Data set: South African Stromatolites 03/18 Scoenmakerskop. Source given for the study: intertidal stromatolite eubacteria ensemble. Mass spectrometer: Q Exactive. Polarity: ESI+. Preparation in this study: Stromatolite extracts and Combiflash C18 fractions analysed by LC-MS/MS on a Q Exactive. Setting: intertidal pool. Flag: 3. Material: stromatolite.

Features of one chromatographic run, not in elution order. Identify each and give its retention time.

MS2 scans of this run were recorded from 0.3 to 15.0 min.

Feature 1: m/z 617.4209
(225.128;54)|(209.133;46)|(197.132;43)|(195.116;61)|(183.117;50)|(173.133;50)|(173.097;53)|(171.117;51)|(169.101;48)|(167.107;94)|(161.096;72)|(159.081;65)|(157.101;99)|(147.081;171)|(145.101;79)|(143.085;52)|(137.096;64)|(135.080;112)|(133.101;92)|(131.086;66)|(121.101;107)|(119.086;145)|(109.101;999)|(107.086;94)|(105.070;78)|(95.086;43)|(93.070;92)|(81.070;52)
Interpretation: Level 3: related to the [M+H]+ ion of Fucoxanthin, CC(=O)OC1CC(C)(C)C(=C=CC(C)=CC=CC(C)=CC=CC=C(C)C=CC=C(C)C(=O)CC23OC2(C)CC(O)CC3(C)C)C(C)(O)C1, with -C2H2O (-42.0106 Da). Ion C40H57O5+, neutral C40H56O5. Probably an acetyl group removed; the site is not known. Treat the relationship as a lead only. RT = 5.53 min

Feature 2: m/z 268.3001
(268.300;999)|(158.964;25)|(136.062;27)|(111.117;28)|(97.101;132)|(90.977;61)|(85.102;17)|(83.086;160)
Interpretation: Assigned ions: 111.117 C8H15+, 97.101 C7H13+, 85.102 C6H13+, 83.086 C6H11+. The ion is C18H38N+. RT = 5.54 min

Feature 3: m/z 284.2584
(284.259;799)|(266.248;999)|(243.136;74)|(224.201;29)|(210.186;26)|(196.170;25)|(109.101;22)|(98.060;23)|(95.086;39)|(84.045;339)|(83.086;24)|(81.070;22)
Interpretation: Peaks explained: 266.248 C17H32NO+, 84.045 C4H6NO+. Ion C17H34NO2+, likely [M+H]+ of C17H33NO2; structure open. RT = 5.17 min

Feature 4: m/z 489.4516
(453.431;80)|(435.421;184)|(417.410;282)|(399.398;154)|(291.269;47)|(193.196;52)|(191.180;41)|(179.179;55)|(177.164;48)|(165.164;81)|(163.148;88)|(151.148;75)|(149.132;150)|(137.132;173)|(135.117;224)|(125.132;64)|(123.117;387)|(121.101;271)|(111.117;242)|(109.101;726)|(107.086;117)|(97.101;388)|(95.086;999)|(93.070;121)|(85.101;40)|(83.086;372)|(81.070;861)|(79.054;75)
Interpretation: Ion C29H61O5+, likely [M+H]+ of C29H60O5; structure open. Class: Fatty Acyls. RT = 5.17 min

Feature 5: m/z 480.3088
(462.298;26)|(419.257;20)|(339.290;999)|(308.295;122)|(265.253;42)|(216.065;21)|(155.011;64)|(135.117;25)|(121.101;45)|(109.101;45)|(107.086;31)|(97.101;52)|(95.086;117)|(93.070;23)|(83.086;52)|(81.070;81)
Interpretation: Peaks explained: 339.290 C21H39O3+, 308.295 C20H38NO+. Lipid: LPE 18:1 (C23H46NO7P, [M+H]+). RT = 4.96 min

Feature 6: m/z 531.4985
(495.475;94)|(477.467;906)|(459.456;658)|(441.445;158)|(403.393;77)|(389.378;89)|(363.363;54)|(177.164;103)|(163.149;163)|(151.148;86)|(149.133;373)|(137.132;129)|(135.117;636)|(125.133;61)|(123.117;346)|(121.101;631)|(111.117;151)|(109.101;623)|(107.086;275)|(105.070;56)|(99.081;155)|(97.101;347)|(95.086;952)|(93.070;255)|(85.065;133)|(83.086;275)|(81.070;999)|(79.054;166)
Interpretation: Ion C32H67O5+, likely [M+H]+ of C32H66O5; structure open. RT = 5.76 min

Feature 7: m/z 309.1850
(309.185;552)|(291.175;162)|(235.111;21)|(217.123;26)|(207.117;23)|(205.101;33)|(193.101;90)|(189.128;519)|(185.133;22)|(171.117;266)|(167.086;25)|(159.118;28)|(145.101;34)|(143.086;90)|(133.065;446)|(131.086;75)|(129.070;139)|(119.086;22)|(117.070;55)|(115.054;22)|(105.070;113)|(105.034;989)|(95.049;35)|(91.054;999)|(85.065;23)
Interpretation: Ion C21H25O2+, likely [M+H]+ of C21H24O2; structure open. RT = 5.61 min

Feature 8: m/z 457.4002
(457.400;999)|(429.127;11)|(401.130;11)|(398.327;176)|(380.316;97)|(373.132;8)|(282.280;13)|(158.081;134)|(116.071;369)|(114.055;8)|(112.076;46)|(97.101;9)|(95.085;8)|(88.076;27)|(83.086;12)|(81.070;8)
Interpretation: Main product ions: 398.327 C23H44NO4+, 380.316 C23H42NO3+, 158.081 C7H12NO3+, 116.071 C5H10NO2+. The ion is C26H53N2O4+. RT = 4.96 min

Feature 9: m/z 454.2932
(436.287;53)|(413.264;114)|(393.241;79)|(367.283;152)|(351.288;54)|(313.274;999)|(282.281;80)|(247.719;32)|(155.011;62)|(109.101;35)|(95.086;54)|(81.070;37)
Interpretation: Peaks explained: 393.241 C19H38O6P+, 313.274 C19H37O3+, 282.281 C18H36NO+, 155.011 C3H8O5P+. LPE 16:0, C21H44NO7P, [M+H]+; lysophosphatidylethanolamine by its class-specific fragments. RT = 4.85 min

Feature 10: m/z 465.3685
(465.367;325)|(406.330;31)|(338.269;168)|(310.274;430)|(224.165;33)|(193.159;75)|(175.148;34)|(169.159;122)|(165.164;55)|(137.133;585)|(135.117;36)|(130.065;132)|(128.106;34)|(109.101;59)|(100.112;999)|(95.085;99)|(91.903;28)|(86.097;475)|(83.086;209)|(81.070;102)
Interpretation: The ion is C27H49N2O4+. RT = 5.60 min

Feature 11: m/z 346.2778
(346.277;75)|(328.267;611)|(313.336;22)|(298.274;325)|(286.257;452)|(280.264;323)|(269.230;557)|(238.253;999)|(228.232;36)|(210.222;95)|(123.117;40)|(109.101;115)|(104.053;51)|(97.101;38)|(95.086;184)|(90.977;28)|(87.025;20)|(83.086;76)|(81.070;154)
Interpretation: Main product ions: 328.267 C19H38NOS+, 238.253 C16H32N+. Ion C19H40NO2S+, likely [M+H]+ of C19H39NO2S; structure open. RT = 5.61 min

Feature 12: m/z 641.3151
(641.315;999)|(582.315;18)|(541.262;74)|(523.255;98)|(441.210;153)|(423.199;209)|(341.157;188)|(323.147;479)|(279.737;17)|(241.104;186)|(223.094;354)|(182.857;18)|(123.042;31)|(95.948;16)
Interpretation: Assigned ions: 423.199 C20H32NaO8+, 341.157 C15H26NaO7+, 323.147 C15H24NaO6+, 223.094 C10H16NaO4+. Ion C30H50NaO13+, likely [M+Na]+ of C30H50O13; structure open. Class: Carboxylic acids and derivatives. RT = 4.87 min

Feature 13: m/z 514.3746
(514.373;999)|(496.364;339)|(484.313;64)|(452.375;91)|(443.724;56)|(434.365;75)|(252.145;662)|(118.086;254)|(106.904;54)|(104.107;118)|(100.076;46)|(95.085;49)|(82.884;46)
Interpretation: The ion is C28H52NO7+. RT = 5.05 min

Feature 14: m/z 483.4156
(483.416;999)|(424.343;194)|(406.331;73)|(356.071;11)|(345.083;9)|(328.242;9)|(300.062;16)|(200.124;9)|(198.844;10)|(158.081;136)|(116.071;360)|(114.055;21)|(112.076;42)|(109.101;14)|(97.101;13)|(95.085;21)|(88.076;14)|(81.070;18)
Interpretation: Ion formula probably C28H55N2O4+. RT = 5.09 min

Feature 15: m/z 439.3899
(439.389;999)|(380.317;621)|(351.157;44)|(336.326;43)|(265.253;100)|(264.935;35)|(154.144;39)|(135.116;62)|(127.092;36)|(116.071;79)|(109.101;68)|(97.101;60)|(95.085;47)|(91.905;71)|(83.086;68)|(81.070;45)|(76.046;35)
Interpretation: The ion is C26H51N2O3+. RT = 5.54 min

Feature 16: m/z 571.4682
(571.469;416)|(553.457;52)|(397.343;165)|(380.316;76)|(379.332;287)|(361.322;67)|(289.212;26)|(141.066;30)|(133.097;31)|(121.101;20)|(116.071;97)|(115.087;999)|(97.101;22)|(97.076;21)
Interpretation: Ion C32H63N2O6+, likely [M+H]+ of C32H62N2O6; structure open. Class: Carboxylic acids and derivatives. RT = 5.66 min

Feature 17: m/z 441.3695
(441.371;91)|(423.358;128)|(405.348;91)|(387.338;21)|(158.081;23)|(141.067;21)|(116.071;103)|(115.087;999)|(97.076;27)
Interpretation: Fragment formulas: 423.358 C25H47N2O3+, 115.087 C5H11N2O+. Ion C25H49N2O4+, likely [M+H]+ of C25H48N2O4; structure open. Class: Carboxylic acids and derivatives. RT = 4.94 min

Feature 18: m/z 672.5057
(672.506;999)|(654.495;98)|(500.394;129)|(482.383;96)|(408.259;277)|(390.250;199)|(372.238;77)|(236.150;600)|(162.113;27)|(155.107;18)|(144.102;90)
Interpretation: Fragments: 408.259 C19H38NO8+, 390.250 C19H36NO7+, 236.150 C10H22NO5+. Formula C37H69NO9 ([M+H]+), rings plus double bonds: 4. No structure assigned. RT = 5.38 min

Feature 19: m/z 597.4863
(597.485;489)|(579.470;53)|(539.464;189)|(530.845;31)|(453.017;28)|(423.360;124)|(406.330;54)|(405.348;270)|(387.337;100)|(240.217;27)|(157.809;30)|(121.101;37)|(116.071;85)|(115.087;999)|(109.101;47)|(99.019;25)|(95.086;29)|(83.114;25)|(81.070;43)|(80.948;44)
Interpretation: Ion C34H65N2O6+, likely [M+H]+ of C34H64N2O6; structure open. Class: Carboxylic acids and derivatives. RT = 5.81 min

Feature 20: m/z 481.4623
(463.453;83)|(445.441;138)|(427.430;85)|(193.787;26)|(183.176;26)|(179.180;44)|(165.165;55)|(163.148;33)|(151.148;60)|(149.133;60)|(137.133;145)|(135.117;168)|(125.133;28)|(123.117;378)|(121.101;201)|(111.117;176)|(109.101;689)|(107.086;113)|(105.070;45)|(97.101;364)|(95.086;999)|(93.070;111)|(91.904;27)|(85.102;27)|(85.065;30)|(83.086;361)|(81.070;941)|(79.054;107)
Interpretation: Assigned ions: 123.117 C9H15+, 109.101 C8H13+, 97.101 C7H13+, 95.086 C7H11+, 83.086 C6H11+, 81.070 C6H9+. The ion is C31H61O3+. RT = 5.81 min

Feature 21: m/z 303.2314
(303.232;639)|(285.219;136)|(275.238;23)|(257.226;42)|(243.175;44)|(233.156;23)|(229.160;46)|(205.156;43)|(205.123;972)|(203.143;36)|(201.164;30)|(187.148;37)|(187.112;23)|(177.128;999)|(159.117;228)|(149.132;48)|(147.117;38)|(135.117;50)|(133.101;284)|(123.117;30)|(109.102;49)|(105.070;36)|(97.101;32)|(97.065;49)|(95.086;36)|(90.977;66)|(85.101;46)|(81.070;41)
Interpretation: The ion is C20H31O2+. RT = 5.58 min
